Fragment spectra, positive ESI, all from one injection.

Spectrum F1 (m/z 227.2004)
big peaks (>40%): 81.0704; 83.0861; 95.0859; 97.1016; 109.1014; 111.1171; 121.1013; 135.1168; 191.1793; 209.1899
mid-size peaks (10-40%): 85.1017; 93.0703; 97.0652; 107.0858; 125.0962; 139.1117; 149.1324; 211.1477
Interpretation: Likely formula C14H26O2 ([M+H]+, ion C14H27O2+). Estimated probability 0.96. Eluted at 5.5 min.
Peak formulas, by exact mass: 209.1899: C14H25O+ loss of H2O | 191.1793: C14H23+ loss of 2 H2O | 149.1324: C11H17+ loss of C3H10O2 | 139.1117: C9H15O+ loss of C5H12O | 125.0962: C8H13O+ | 111.1171: C8H15+ | 109.1014: C8H13+ | 107.0858: C8H11+ | 97.1016: C7H13+ | 97.0652: C6H9O+ | 95.0859: C7H11+ | 93.0703: C7H9+ | 85.1017: C6H13+ | 83.0861: C6H11+ | 81.0704: C6H9+
Chance of each structure: 0.25 delta-Tetradecalactone, CCCCCCCCCC1CCCC(=O)O1 as [M+H]+ | 0.07 gamma-Tetradecalactone, CCCCCCCCCCC1CCC(=O)O1 as [M+H]+ | 0.06 hydroxytetradecanoate, CCCCCCCCCCCC(O)CC(=O)O as [M+H-H2O]+ | 0.62 other

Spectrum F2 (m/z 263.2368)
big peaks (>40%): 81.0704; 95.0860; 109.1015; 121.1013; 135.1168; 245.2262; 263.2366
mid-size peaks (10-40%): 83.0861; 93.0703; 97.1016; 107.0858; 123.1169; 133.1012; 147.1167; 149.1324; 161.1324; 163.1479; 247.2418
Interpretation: Ion formula C18H31O+; adduct and structure open. Likely class: Fatty Acyls. Estimated probability 1.00. Eluted at 5.5 min.
Peak formulas, by exact mass: 263.2366: C18H31O+ precursor | 245.2262: C18H29+ loss of H2O | 163.1479: C12H19+ | 161.1324: C12H17+ | 149.1324: C11H17+ | 147.1167: C11H15+ | 135.1168: C10H15+ | 133.1012: C10H13+ | 123.1169: C9H15+ | 109.1015: C8H13+ | 107.0858: C8H11+ | 97.1016: C7H13+ | 95.0860: C7H11+ | 93.0703: C7H9+ | 83.0861: C6H11+ | 81.0704: C6H9+

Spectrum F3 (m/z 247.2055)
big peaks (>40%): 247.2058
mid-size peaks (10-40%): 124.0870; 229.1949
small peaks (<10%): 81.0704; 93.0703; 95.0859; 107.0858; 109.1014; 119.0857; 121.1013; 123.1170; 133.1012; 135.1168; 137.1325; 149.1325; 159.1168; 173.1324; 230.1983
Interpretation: Ion formula C17H27O+; adduct and structure open. Estimated probability 1.00. Eluted at 5.5 min.
Peak formulas, by exact mass: 247.2058: C17H27O+ precursor | 229.1949: C17H25+ loss of H2O | 173.1324: C13H17+ loss of C4H10O | 159.1168: C12H15+ loss of C5H12O | 149.1325: C11H17+ loss of C6H10O | 137.1325: C10H17+ | 135.1168: C10H15+ | 133.1012: C10H13+ | 123.1170: C9H15+ | 119.0857: C9H11+ | 109.1014: C8H13+ | 107.0858: C8H11+ | 95.0859: C7H11+ | 93.0703: C7H9+ | 81.0704: C6H9+
Chance of each structure for C17H26O [M+H]+: 0.13 CC(=O)CC1(C)C2CC3(CC=C2C)C(C)CCC13 | 0.03 CCC=CCC=CCC=CCC=CCCC(C)=O (in silico) | 0.84 other

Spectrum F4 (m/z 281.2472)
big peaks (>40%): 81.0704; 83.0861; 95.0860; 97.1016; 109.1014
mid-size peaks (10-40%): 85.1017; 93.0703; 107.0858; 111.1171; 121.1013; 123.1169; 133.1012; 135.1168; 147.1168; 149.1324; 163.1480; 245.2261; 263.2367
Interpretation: Ion formula C18H33O2+; adduct and structure open. Likely class: Fatty Acyls. Estimated probability 1.00. Eluted at 5.5 min.
Peak formulas, by exact mass: 263.2367: C18H31O+ loss of H2O | 245.2261: C18H29+ loss of 2 H2O | 163.1480: C12H19+ | 149.1324: C11H17+ | 147.1168: C11H15+ | 135.1168: C10H15+ | 133.1012: C10H13+ | 123.1169: C9H15+ | 111.1171: C8H15+ | 109.1014: C8H13+ | 107.0858: C8H11+ | 97.1016: C7H13+ | 95.0860: C7H11+ | 93.0703: C7H9+ | 85.1017: C6H13+ | 83.0861: C6H11+ | 81.0704: C6H9+

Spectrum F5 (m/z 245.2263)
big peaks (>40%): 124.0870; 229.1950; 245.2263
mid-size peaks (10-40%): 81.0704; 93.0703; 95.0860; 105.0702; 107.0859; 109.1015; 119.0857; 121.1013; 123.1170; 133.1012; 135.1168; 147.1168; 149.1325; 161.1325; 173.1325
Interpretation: Ion formula C18H29+; adduct and structure open. Estimated probability 1.00. Eluted at 5.6 min.
Peak formulas, by exact mass: 245.2263: C18H29+ precursor | 229.1950: C17H25+ loss of CH4 | 173.1325: C13H17+ loss of C5H12 | 161.1325: C12H17+ loss of C6H12 | 149.1325: C11H17+ loss of C7H12 | 147.1168: C11H15+ loss of C7H14 | 135.1168: C10H15+ | 133.1012: C10H13+ | 123.1170: C9H15+ | 119.0857: C9H11+ | 109.1015: C8H13+ | 107.0859: C8H11+ | 105.0702: C8H9+ | 95.0860: C7H11+ | 93.0703: C7H9+ | 81.0704: C6H9+
Chance of each structure for C18H30O [M+H-H2O]+: 0.05 octadeca-7,9,12,15-tetraen-6-ol, CCC=CCC=CCC=CC=CC(O)CCCCC | 0.95 other

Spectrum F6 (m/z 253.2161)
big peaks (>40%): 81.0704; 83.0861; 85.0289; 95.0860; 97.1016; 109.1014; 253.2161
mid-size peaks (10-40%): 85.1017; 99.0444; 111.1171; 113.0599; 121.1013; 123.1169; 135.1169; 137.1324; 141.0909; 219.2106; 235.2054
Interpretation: Ion formula C16H29O2+; adduct and structure open. Likely class: Fatty Acyls. Estimated probability 1.00. Eluted at 5.6 min.
Peak formulas, by exact mass: 253.2161: C16H29O2+ precursor | 235.2054: C16H27O+ loss of H2O | 141.0909: C8H13O2+ | 137.1324: C10H17+ | 135.1169: C10H15+ | 123.1169: C9H15+ | 113.0599: C6H9O2+ | 111.1171: C8H15+ | 109.1014: C8H13+ | 99.0444: C5H7O2+ | 97.1016: C7H13+ | 95.0860: C7H11+ | 85.1017: C6H13+ | 85.0289: C4H5O2+ | 83.0861: C6H11+ | 81.0704: C6H9+

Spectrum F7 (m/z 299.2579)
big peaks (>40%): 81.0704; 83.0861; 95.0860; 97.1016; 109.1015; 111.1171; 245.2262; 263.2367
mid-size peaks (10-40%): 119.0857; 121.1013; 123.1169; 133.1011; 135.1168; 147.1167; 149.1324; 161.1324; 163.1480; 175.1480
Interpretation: Ion formula C18H35O3+; adduct and structure open. Estimated probability 1.00. Eluted at 5.6 min.
Peak formulas, by exact mass: 263.2367: C18H31O+ loss of 2 H2O | 245.2262: C18H29+ loss of 3 H2O | 163.1480: C12H19+ | 161.1324: C12H17+ | 149.1324: C11H17+ | 147.1167: C11H15+ | 135.1168: C10H15+ | 133.1011: C10H13+ | 123.1169: C9H15+ | 119.0857: C9H11+ | 111.1171: C8H15+ | 109.1015: C8H13+ | 97.1016: C7H13+ | 95.0860: C7H11+ | 83.0861: C6H11+ | 81.0704: C6H9+

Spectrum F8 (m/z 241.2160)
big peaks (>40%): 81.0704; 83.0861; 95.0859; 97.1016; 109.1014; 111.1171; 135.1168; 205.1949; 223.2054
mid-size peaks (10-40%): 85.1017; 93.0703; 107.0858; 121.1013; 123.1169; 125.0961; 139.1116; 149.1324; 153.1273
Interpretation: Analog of Lactobacillic acid (CCCCCCC1CC1CCCCCCCCCC(=O)O); mass difference -56.0626, -C4H8. So [M+H]+ of C15H28O2. The formula is firmer than the structure. Eluted at 5.6 min.
Peak formulas, by exact mass: 223.2054: C15H27O+ loss of H2O | 205.1949: C15H25+ loss of 2 H2O | 153.1273: C10H17O+ loss of C5H12O | 139.1116: C9H15O+ | 125.0961: C8H13O+ | 123.1169: C9H15+ | 111.1171: C8H15+ | 109.1014: C8H13+ | 107.0858: C8H11+ | 97.1016: C7H13+ | 95.0859: C7H11+ | 93.0703: C7H9+ | 85.1017: C6H13+ | 83.0861: C6H11+ | 81.0704: C6H9+

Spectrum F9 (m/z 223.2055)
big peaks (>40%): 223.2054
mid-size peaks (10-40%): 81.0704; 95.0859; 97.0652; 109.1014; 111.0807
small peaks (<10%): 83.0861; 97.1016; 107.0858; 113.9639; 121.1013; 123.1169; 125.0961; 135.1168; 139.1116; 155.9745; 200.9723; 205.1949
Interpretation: Ion formula C15H27O+; adduct and structure open. Estimated probability 1.00. Eluted at 5.6 min.
Peak formulas, by exact mass: 223.2054: C15H27O+ precursor | 205.1949: C15H25+ loss of H2O | 139.1116: C9H15O+ loss of C6H12 | 135.1168: C10H15+ loss of C5H12O | 125.0961: C8H13O+ loss of C7H14 | 123.1169: C9H15+ | 111.0807: C7H11O+ | 109.1014: C8H13+ | 107.0858: C8H11+ | 97.1016: C7H13+ | 97.0652: C6H9O+ | 95.0859: C7H11+ | 83.0861: C6H11+ | 81.0704: C6H9+

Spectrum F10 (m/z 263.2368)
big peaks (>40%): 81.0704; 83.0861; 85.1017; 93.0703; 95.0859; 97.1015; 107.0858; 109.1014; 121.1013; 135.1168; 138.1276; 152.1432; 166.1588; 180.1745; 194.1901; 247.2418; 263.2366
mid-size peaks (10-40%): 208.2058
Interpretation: Ion formula C18H31O+; adduct and structure open. Estimated probability 0.99. Eluted at 5.6 min.
Peak formulas, by exact mass: 263.2366: C18H31O+ precursor | 135.1168: C10H15+ | 109.1014: C8H13+ | 107.0858: C8H11+ | 97.1015: C7H13+ | 95.0859: C7H11+ | 93.0703: C7H9+ | 85.1017: C6H13+ | 83.0861: C6H11+ | 81.0704: C6H9+

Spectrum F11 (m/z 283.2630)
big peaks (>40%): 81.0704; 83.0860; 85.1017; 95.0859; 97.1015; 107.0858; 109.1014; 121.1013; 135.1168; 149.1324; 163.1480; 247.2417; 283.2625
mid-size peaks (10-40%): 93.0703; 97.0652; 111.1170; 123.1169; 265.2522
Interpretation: Ion formula C18H35O2+; adduct and structure open. Likely class: Fatty Acyls. Estimated probability 1.00. Eluted at 5.6 min.
Peak formulas, by exact mass: 283.2625: C18H35O2+ precursor | 265.2522: C18H33O+ loss of H2O | 247.2417: C18H31+ loss of 2 H2O | 149.1324: C11H17+ | 135.1168: C10H15+ | 123.1169: C9H15+ | 111.1170: C8H15+ | 109.1014: C8H13+ | 107.0858: C8H11+ | 97.1015: C7H13+ | 97.0652: C6H9O+ | 95.0859: C7H11+ | 93.0703: C7H9+ | 85.1017: C6H13+ | 83.0860: C6H11+ | 81.0704: C6H9+

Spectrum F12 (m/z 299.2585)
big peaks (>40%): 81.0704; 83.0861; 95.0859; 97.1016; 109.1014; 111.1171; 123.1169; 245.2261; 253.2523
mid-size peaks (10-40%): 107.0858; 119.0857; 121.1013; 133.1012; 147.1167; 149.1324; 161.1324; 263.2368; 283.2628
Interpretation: Ion formula C18H35O3+; adduct and structure open. Estimated probability 1.00. Eluted at 5.7 min.
Peak formulas, by exact mass: 263.2368: C18H31O+ loss of 2 H2O | 253.2523: C17H33O+ loss of CH2O2 | 245.2261: C18H29+ loss of 3 H2O | 161.1324: C12H17+ | 149.1324: C11H17+ | 147.1167: C11H15+ | 133.1012: C10H13+ | 123.1169: C9H15+ | 119.0857: C9H11+ | 111.1171: C8H15+ | 109.1014: C8H13+ | 107.0858: C8H11+ | 97.1016: C7H13+ | 95.0859: C7H11+ | 83.0861: C6H11+ | 81.0704: C6H9+

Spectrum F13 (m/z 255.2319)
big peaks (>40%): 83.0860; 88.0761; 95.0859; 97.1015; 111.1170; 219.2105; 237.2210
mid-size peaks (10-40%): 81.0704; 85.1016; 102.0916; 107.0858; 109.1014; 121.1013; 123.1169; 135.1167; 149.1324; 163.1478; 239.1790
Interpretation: Ion formula C16H31O2+; adduct and structure open. Estimated probability 1.00. Eluted at 5.7 min.
Peak formulas, by exact mass: 237.2210: C16H29O+ loss of H2O | 219.2105: C16H27+ loss of 2 H2O | 135.1167: C10H15+ | 123.1169: C9H15+ | 111.1170: C8H15+ | 109.1014: C8H13+ | 107.0858: C8H11+ | 97.1015: C7H13+ | 95.0859: C7H11+ | 85.1016: C6H13+ | 83.0860: C6H11+ | 81.0704: C6H9+

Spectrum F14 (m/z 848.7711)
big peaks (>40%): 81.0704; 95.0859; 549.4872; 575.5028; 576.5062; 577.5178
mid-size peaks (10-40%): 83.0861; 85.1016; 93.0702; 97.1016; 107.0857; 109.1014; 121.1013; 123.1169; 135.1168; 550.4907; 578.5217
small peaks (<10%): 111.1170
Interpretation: Level 3: TG 50:2 | C53H98O6 | [M+NH4]+. Sum composition; the individual chains are not resolved. Eluted at 5.7 min.
Peak formulas, by exact mass: 577.5178: C37H69O4+ | 575.5028: C37H67O4+ | 549.4872: C35H65O4+ | 135.1168: C10H15+ | 123.1169: C9H15+ | 111.1170: C8H15+ | 109.1014: C8H13+ | 107.0857: C8H11+ | 97.1016: C7H13+ | 95.0859: C7H11+ | 93.0702: C7H9+ | 85.1016: C6H13+ | 83.0861: C6H11+ | 81.0704: C6H9+

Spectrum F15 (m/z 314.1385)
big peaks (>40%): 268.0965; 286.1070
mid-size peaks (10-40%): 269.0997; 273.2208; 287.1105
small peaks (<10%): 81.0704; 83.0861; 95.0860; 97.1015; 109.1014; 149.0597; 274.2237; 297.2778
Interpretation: Best structure, with high confidence: Coumarin 314, CCOC(=O)c1cc2cc3c4c(c2oc1=O)CCCN4CCC3 (C18H19NO4, [M+H]+). Likely class: Coumarins and derivatives. Estimated probability 0.91. Eluted at 5.8 min.
Peak formulas, by exact mass: 286.1070: C16H16NO4+ loss of C2H4 | 268.0965: C16H14NO3+ loss of C2H6O | 149.0597: C9H9O2+ | 109.1014: C8H13+ | 97.1015: C7H13+ | 95.0860: C7H11+ | 83.0861: C6H11+ | 81.0704: C6H9+
Chance of each structure for C18H19NO4 [M+H]+: 0.91 Coumarin 314, CCOC(=O)c1cc2cc3c4c(c2oc1=O)CCCN4CCC3 | 0.09 other

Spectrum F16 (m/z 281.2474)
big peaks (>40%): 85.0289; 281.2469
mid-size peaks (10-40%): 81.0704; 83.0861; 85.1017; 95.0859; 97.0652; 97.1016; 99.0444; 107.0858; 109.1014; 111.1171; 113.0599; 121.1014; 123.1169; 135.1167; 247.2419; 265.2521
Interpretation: Ion formula C18H33O2+; adduct and structure open. Estimated probability 1.00. Eluted at 5.8 min.
Peak formulas, by exact mass: 281.2469: C18H33O2+ precursor | 135.1167: C10H15+ | 123.1169: C9H15+ | 113.0599: C6H9O2+ | 111.1171: C8H15+ | 109.1014: C8H13+ | 107.0858: C8H11+ | 99.0444: C5H7O2+ | 97.1016: C7H13+ | 97.0652: C6H9O+ | 95.0859: C7H11+ | 85.1017: C6H13+ | 85.0289: C4H5O2+ | 83.0861: C6H11+ | 81.0704: C6H9+

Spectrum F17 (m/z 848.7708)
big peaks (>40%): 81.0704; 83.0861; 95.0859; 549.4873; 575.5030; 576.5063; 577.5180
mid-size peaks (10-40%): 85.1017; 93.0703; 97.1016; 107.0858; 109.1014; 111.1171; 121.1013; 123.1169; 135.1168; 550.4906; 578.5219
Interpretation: Lipid: TG 50:2 (C53H98O6, [M+NH4]+). Only the total of carbons and double bonds is known. Eluted at 5.8 min.
Peak formulas, by exact mass: 577.5180: C37H69O4+ | 575.5030: C37H67O4+ | 549.4873: C35H65O4+ | 135.1168: C10H15+ | 123.1169: C9H15+ | 111.1171: C8H15+ | 109.1014: C8H13+ | 107.0858: C8H11+ | 97.1016: C7H13+ | 95.0859: C7H11+ | 93.0703: C7H9+ | 85.1017: C6H13+ | 83.0861: C6H11+ | 81.0704: C6H9+

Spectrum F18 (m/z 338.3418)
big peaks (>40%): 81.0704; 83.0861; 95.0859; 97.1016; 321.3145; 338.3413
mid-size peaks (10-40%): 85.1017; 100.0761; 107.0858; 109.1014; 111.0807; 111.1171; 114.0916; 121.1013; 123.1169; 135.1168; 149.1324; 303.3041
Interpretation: Ion formula C22H44NO+; adduct and structure open. Likely class: Fatty Acyls. Estimated probability 1.00. Eluted at 5.8 min.
Peak formulas, by exact mass: 338.3413: C22H44NO+ precursor | 321.3145: C22H41O+ loss of NH3 | 303.3041: C22H39+ loss of H2O + NH3 | 149.1324: C11H17+ | 135.1168: C10H15+ | 123.1169: C9H15+ | 114.0916: C6H12NO+ | 111.1171: C8H15+ | 111.0807: C7H11O+ | 109.1014: C8H13+ | 107.0858: C8H11+ | 100.0761: C5H10NO+ | 97.1016: C7H13+ | 95.0859: C7H11+ | 85.1017: C6H13+ | 83.0861: C6H11+ | 81.0704: C6H9+

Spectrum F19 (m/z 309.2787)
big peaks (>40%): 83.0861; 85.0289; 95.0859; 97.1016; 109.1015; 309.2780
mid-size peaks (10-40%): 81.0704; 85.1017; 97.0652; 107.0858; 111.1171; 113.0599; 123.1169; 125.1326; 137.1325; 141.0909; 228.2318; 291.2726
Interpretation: Ion formula C20H37O2+; adduct and structure open. Estimated probability 1.00. Eluted at 5.9 min.
Peak formulas, by exact mass: 309.2780: C20H37O2+ precursor | 141.0909: C8H13O2+ | 137.1325: C10H17+ | 125.1326: C9H17+ | 123.1169: C9H15+ | 113.0599: C6H9O2+ | 111.1171: C8H15+ | 109.1015: C8H13+ | 107.0858: C8H11+ | 97.1016: C7H13+ | 97.0652: C6H9O+ | 95.0859: C7H11+ | 85.1017: C6H13+ | 85.0289: C4H5O2+ | 83.0861: C6H11+ | 81.0704: C6H9+

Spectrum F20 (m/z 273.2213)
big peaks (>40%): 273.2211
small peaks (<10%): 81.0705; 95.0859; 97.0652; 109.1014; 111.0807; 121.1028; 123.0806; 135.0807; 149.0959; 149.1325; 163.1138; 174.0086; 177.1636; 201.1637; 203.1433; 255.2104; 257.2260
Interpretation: Likely formula C19H28O ([M+H]+, ion C19H29O+). Estimated probability 0.90. Eluted at 5.9 min.
Peak formulas, by exact mass: 273.2211: C19H29O+ precursor | 255.2104: C19H27+ loss of H2O | 203.1433: C14H19O+ loss of C5H10 | 201.1637: C15H21+ loss of C4H8O | 177.1636: C13H21+ loss of C6H8O | 149.1325: C11H17+ | 149.0959: C10H13O+ | 135.0807: C9H11O+ | 123.0806: C8H11O+ | 111.0807: C7H11O+ | 109.1014: C8H13+ | 97.0652: C6H9O+ | 95.0859: C7H11+ | 81.0705: C6H9+

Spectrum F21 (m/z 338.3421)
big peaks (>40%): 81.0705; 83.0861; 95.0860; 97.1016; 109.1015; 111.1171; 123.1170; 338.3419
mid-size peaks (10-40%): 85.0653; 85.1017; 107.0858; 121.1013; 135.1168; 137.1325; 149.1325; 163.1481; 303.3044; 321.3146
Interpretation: [M+H]+ of C22H43NO. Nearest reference: FA 22:1 amide; the fit is partial. Compound class: fatty acid amide. Eluted at 5.9 min.
Peak formulas, by exact mass: 338.3419: C22H44NO+ precursor | 321.3146: C22H41O+ loss of NH3 | 303.3044: C22H39+ loss of H2O + NH3 | 163.1481: C12H19+ | 149.1325: C11H17+ | 137.1325: C10H17+ | 135.1168: C10H15+ | 123.1170: C9H15+ | 111.1171: C8H15+ | 109.1015: C8H13+ | 107.0858: C8H11+ | 97.1016: C7H13+ | 95.0860: C7H11+ | 85.1017: C6H13+ | 83.0861: C6H11+ | 81.0705: C6H9+

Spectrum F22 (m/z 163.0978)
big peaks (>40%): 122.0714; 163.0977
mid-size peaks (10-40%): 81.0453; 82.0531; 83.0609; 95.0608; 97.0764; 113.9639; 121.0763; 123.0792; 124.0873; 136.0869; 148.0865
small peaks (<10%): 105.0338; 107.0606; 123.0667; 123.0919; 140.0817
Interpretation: Ion formula C8H11N4+; adduct and structure open. Estimated probability 1.00. Eluted at 5.9 min.
Peak formulas, by exact mass: 163.0977: C8H11N4+ precursor | 136.0869: C7H10N3+ loss of HCN | 124.0873: C6H10N3+ loss of C2HN | 123.0919: C7H11N2+ loss of CN2 | 123.0792: C6H9N3+• | 123.0667: C5H7N4+ loss of C3H4 | 122.0714: C6H8N3+ loss of C2H3N | 121.0763: C7H9N2+ loss of CH2N2 | 107.0606: C6H7N2+ loss of C2H4N2 | 97.0764: C5H9N2+ loss of C3H2N2 | 95.0608: C5H7N2+ loss of C3H4N2 | 83.0609: C4H7N2+ loss of C4H4N2 | 81.0453: C4H5N2+ loss of C4H6N2

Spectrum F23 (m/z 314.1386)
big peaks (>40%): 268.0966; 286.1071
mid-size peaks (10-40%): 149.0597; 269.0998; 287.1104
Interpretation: Best structure, with high confidence: Coumarin 314, CCOC(=O)c1cc2cc3c4c(c2oc1=O)CCCN4CCC3 (C18H19NO4, [M+H]+). Likely class: Coumarins and derivatives. Estimated probability 0.95. Eluted at 6.0 min.
Peak formulas, by exact mass: 286.1071: C16H16NO4+ loss of C2H4 | 268.0966: C16H14NO3+ loss of C2H6O | 149.0597: C9H9O2+
Chance of each structure for C18H19NO4 [M+H]+: 0.95 Coumarin 314, CCOC(=O)c1cc2cc3c4c(c2oc1=O)CCCN4CCC3 | 0.05 other

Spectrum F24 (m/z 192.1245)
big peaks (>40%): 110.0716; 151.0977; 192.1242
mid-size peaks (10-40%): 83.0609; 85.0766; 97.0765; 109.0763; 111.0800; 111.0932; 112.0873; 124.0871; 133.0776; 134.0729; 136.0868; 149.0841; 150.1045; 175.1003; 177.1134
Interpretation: Ion formula C9H14N5+; adduct and structure open. Estimated probability 0.96. Eluted at 6.0 min.
Peak formulas, by exact mass: 192.1242: C9H14N5+ precursor | 151.0977: C7H11N4+ loss of C2H3N | 136.0868: C7H10N3+ loss of C2H4N2 | 124.0871: C6H10N3+ loss of C3H4N2 | 112.0873: C5H10N3+ loss of C4H4N2 | 110.0716: C5H8N3+ loss of C4H6N2 | 109.0763: C6H9N2+ loss of C3H5N3 | 97.0765: C5H9N2+ loss of C4H5N3 | 85.0766: C4H9N2+ | 83.0609: C4H7N2+

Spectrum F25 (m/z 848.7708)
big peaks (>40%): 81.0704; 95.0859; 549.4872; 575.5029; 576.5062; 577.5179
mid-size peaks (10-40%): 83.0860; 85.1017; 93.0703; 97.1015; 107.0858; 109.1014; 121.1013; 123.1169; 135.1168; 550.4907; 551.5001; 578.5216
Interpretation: [M+NH4]+ of TG 50:2, C53H98O6 (rule-based lipid annotation). Only the total of carbons and double bonds is known. Eluted at 6.0 min.
Peak formulas, by exact mass: 577.5179: C37H69O4+ | 575.5029: C37H67O4+ | 549.4872: C35H65O4+ | 135.1168: C10H15+ | 123.1169: C9H15+ | 109.1014: C8H13+ | 107.0858: C8H11+ | 97.1015: C7H13+ | 95.0859: C7H11+ | 93.0703: C7H9+ | 85.1017: C6H13+ | 83.0860: C6H11+ | 81.0704: C6H9+

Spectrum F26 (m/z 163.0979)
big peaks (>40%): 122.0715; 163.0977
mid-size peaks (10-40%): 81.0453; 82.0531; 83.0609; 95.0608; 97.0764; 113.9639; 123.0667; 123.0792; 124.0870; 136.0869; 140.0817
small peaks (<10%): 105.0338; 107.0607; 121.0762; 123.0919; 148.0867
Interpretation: Ion formula C8H11N4+; adduct and structure open. Estimated probability 1.00. Eluted at 6.0 min.
Peak formulas, by exact mass: 163.0977: C8H11N4+ precursor | 136.0869: C7H10N3+ loss of HCN | 124.0870: C6H10N3+ loss of C2HN | 123.0919: C7H11N2+ loss of CN2 | 123.0792: C6H9N3+• | 123.0667: C5H7N4+ loss of C3H4 | 122.0715: C6H8N3+ loss of C2H3N | 121.0762: C7H9N2+ loss of CH2N2 | 107.0607: C6H7N2+ loss of C2H4N2 | 97.0764: C5H9N2+ loss of C3H2N2 | 95.0608: C5H7N2+ loss of C3H4N2 | 83.0609: C4H7N2+ loss of C4H4N2 | 81.0453: C4H5N2+ loss of C4H6N2

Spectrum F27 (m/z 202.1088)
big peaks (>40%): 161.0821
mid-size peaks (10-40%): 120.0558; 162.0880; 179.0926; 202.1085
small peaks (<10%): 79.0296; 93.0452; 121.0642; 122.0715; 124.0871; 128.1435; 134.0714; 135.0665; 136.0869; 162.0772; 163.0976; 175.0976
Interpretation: Ion formula C10H12N5+; adduct and structure open. Estimated probability 0.99. Eluted at 6.0 min.
Peak formulas, by exact mass: 202.1085: C10H12N5+ precursor | 175.0976: C9H11N4+ loss of HCN | 163.0976: C8H11N4+ loss of C2HN | 162.0772: C7H8N5+ loss of C3H4 | 161.0821: C8H9N4+ loss of C2H3N | 136.0869: C7H10N3+ loss of C3H2N2 | 135.0665: C6H7N4+ loss of C4H5N | 134.0714: C7H8N3+ loss of C3H4N2 | 124.0871: C6H10N3+ loss of C4H2N2 | 122.0715: C6H8N3+ loss of C4H4N2 | 120.0558: C6H6N3+ loss of C4H6N2 | 93.0452: C5H5N2+ | 79.0296: C4H3N2+

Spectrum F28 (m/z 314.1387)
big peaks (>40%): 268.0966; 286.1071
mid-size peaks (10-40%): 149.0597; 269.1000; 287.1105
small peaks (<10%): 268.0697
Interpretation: Best structure, with high confidence: Coumarin 314, CCOC(=O)c1cc2cc3c4c(c2oc1=O)CCCN4CCC3 (C18H19NO4, [M+H]+). Likely class: Coumarins and derivatives. Estimated probability 0.95. Eluted at 6.1 min.
Peak formulas, by exact mass: 286.1071: C16H16NO4+ loss of C2H4 | 268.0966: C16H14NO3+ loss of C2H6O | 149.0597: C9H9O2+
Chance of each structure for C18H19NO4 [M+H]+: 0.95 Coumarin 314, CCOC(=O)c1cc2cc3c4c(c2oc1=O)CCCN4CCC3 | 0.05 other

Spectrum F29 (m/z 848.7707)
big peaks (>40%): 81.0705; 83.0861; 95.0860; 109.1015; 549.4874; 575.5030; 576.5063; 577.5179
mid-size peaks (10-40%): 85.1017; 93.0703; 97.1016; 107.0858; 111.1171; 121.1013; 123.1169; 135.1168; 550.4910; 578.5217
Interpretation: [M+NH4]+ of TG 50:2, C53H98O6 (rule-based lipid annotation). Eluted at 6.1 min.
Peak formulas, by exact mass: 577.5179: C37H69O4+ | 575.5030: C37H67O4+ | 549.4874: C35H65O4+ | 135.1168: C10H15+ | 123.1169: C9H15+ | 111.1171: C8H15+ | 109.1015: C8H13+ | 107.0858: C8H11+ | 97.1016: C7H13+ | 95.0860: C7H11+ | 93.0703: C7H9+ | 85.1017: C6H13+ | 83.0861: C6H11+ | 81.0705: C6H9+

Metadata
Mass spectrometer: Orbitrap (Q-Exactive)
Study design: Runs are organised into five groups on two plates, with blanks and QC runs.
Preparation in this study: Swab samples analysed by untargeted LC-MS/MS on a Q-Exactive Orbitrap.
Run type: pooled QC
MassIVE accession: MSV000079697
